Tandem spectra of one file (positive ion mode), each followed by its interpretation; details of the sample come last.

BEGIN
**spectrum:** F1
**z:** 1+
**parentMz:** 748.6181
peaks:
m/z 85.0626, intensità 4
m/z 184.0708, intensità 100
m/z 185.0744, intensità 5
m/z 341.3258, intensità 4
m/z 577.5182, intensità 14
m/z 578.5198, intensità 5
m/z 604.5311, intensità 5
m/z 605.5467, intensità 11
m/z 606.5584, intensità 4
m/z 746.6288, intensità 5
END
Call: Level 3: PC O-34:0 | C42H86NO7P | [M+H]+. Only the total of carbons and double bonds is known. Elutes at 549 s.
Fragment ions: 605.5467: C39H73O4+

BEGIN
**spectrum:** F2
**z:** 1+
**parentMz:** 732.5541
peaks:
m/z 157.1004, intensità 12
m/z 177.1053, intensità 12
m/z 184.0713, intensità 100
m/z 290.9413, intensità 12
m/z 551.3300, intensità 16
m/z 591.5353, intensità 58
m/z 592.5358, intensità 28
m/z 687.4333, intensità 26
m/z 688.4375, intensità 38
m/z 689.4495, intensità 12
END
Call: Ion formula C40H79NO8P+; adduct and structure open. Elutes at 786 s.
Fragment ions: 591.5353: C38H71O4+ | 157.1004: C12H13+

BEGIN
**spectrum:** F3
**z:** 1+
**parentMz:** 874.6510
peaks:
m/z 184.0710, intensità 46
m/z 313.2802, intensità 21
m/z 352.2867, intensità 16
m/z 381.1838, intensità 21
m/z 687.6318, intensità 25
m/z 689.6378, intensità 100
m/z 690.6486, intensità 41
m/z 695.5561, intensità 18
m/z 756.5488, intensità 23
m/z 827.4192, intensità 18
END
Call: phosphatidylserine; PS 42:1; C48H92NO10P; [M+H]+. Only the total of carbons and double bonds is known. Elutes at 473 s.
Fragment ions: 756.5488: C42H79NO8P+ | 690.6486: C41H89NO4P+ | 687.6318: C45H83O4+

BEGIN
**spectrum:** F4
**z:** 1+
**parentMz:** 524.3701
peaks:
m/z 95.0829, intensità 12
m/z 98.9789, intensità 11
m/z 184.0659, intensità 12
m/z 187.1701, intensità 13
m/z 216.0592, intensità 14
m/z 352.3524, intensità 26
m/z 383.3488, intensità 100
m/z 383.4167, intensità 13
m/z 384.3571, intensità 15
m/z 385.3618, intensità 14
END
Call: Fragments are those of a lysophosphatidylethanolamine. Mass fits LPE 21:0, C26H54NO7P, as [M+H]+. Elutes at 508 s.
Fragment ions: 383.3488: C24H47O3+ | 187.1701: C11H23O2+

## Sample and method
Source given for the study: Homo sapiens
Acquired on: maXis
Preparation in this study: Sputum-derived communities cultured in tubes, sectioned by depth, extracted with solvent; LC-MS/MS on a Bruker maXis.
This injection: treatment: untreated; material: sputum culture section
Title: 3D WinCF Tubes
MassIVE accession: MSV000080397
